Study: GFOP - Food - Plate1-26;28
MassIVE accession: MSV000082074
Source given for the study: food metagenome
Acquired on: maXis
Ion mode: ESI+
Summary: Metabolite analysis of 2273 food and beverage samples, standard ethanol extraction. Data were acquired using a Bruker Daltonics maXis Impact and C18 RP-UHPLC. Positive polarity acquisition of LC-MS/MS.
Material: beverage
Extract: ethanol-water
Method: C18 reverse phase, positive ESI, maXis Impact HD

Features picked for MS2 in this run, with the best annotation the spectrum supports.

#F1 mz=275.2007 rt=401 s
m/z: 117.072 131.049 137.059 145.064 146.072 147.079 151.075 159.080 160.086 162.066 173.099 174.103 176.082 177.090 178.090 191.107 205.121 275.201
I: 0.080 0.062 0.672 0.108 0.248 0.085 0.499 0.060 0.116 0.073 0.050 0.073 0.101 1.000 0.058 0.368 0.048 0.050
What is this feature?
The ion is C18H27O2+.
Ranked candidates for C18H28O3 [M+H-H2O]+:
- CCCCCCCC(O)C=Cc1ccc(OC)c(OC)c1 (in silico), p=0.10
- other, p=0.90
Peak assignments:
- 275.201 precursor
- 205.121 C13H17O2+ (C5H10 lost)
- 191.107 C12H15O2+ (C6H12 lost)
- 177.090 C11H13O2+ (C7H14 lost)
- 176.082 C11H12O2+•
- 159.080 C11H11O+ (C7H16O lost)
- 151.075 C9H11O2+ (C9H16 lost)
- 146.072 C10H10O+•
- 145.064 C10H9O+ (C8H18O lost)
- 137.059 C8H9O2+ (C10H18 lost)
- 131.049 C9H7O+ (C9H20O lost)

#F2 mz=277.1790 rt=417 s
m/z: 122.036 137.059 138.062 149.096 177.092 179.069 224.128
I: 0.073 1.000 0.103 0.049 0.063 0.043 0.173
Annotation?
The ion is C17H25O3+. Class: Phenols.
Ranked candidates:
- 6-Gingerol, CCCCCC(O)CC(=O)CCc1ccc(O)c(OC)c1 as [M+H-H2O]+, p=0.30
- shogaol, CCCCCC=CC(=O)CCc1ccc(O)c(OC)c1 as [M+H]+, p=0.25
- other, p=0.45
Peak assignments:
- 177.092 C11H13O2+ (C6H12O lost)
- 149.096 C10H13O+ (C7H12O2 lost)
- 137.059 C8H9O2+ (C9H16O lost)

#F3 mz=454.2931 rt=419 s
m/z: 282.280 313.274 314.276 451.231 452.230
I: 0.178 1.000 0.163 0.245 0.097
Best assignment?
Fragments are those of a lysophosphatidylethanolamine. Mass fits LPE 16:0, C21H44NO7P, as [M+H]+.
Peak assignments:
- 313.274 C19H37O3+ (C2H8NO4P lost)

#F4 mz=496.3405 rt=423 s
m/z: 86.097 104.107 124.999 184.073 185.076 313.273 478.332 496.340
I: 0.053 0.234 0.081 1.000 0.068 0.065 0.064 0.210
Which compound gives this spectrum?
lysophosphatidylcholine; LPC 16:0; C24H50NO7P; [M+H]+.
Peak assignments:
- 496.340 precursor
- 313.273 C19H37O3+ (C5H14NO4P lost)
- 184.073 C5H15NO4P+
- 124.999 C2H6O4P+
- 104.107 C5H14NO+
- 86.097 C5H12N+

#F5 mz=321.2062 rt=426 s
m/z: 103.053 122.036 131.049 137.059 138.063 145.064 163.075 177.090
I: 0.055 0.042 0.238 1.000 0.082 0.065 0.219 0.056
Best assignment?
The ion is C19H29O4+.
Peak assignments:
- 177.090 C11H13O2+ (C8H16O2 lost)
- 163.075 C10H11O2+ (C9H18O2 lost)
- 145.064 C10H9O+ (C9H20O3 lost)
- 137.059 C8H9O2+ (C11H20O2 lost)
- 131.049 C9H7O+ (C10H22O3 lost)
- 103.053 C8H7+

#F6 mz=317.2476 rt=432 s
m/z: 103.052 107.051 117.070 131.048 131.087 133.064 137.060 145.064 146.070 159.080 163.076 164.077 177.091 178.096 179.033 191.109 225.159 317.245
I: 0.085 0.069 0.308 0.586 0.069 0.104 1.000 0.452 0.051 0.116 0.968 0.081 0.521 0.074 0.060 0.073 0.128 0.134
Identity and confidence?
The ion is C21H33O2+.
Ranked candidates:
- CCCCCCCCCC=CC(O)CCc1ccc(O)c(OC)c1 as [M+H-H2O]+ (in silico), p=0.06
- 1-(4-hydroxy-3-methoxyphenyl)tetradecane-3,5-diol, CCCCCCCCCC(O)CC(O)CCc1ccc(O)c(OC)c1 as [M+H-2H2O]+, p=0.05
- other, p=0.89
Peak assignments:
- 317.245 precursor
- 177.091 C11H13O2+ (C10H20 lost)
- 163.076 C10H11O2+ (C11H22 lost)
- 159.080 C11H11O+ (C10H22O lost)
- 145.064 C10H9O+ (C11H24O lost)
- 137.060 C8H9O2+ (C13H24 lost)
- 133.064 C9H9O+ (C12H24O lost)
- 131.048 C9H7O+ (C12H26O lost)
- 117.070 C9H9+

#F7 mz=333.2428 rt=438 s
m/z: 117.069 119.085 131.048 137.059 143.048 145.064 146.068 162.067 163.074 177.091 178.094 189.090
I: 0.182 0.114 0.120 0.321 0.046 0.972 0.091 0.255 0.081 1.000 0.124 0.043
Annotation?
The ion is C21H33O3+. Class: Phenols.
Peak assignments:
- 189.090 C12H13O2+ (C9H20O lost)
- 177.091 C11H13O2+ (C10H20O lost)
- 162.067 C10H10O2+•
- 145.064 C10H9O+ (C11H24O2 lost)
- 143.048 C10H7O+ (C11H26O2 lost)
- 137.059 C8H9O2+ (C13H24O lost)
- 131.048 C9H7O+
- 119.085 C9H11+
- 117.069 C9H9+

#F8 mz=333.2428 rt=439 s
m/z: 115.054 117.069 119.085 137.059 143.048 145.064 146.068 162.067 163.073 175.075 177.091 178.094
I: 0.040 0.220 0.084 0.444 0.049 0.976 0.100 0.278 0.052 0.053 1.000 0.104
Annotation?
C21H34O4, seen as [M+H-H2O]+. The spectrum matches 10-Gingerol, CCCCCCCCCC(O)CC(=O)CCc1ccc(O)c(OC)c1 (MSI level 2). Branching and double-bond position are not determined by this spectrum.
Peak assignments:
- 177.091 C11H13O2+ (C10H20O lost)
- 162.067 C10H10O2+•
- 145.064 C10H9O+ (C11H24O2 lost)
- 137.059 C8H9O2+ (C13H24O lost)
- 117.069 C9H9+

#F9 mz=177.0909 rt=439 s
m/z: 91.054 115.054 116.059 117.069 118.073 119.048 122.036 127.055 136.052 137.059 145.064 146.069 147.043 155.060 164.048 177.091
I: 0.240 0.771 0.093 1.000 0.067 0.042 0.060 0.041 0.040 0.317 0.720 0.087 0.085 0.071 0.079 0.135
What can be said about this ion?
The ion is C11H13O2+.
Peak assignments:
- 177.091 precursor
- 147.043 C9H7O2+ (C2H6 lost)
- 145.064 C10H9O+ (CH4O lost)
- 137.059 C8H9O2+ (C3H4 lost)
- 119.048 C8H7O+ (C3H6O lost)
- 117.069 C9H9+ (C2H4O2 lost)
- 115.054 C9H7+ (C2H6O2 lost)
- 91.054 C7H7+ (C4H6O2 lost)

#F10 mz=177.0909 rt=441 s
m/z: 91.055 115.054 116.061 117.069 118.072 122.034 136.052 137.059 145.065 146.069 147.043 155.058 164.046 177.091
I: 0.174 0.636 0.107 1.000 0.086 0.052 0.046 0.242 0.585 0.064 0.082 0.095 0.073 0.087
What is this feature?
The ion is C11H13O2+.
Peak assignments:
- 177.091 precursor
- 147.043 C9H7O2+ (C2H6 lost)
- 145.065 C10H9O+ (CH4O lost)
- 137.059 C8H9O2+ (C3H4 lost)
- 117.069 C9H9+ (C2H4O2 lost)
- 116.061 C9H8+•
- 115.054 C9H7+ (C2H6O2 lost)
- 91.055 C7H7+ (C4H6O2 lost)

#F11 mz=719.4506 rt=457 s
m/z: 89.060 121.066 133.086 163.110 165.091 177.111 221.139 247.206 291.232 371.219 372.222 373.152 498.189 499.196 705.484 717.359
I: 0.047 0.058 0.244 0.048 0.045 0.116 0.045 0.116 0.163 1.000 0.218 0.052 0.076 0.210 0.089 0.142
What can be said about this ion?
Not annotated.

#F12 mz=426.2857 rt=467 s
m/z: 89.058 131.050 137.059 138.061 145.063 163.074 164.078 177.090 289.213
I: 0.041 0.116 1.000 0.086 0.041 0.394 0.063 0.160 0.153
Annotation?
Unassigned.
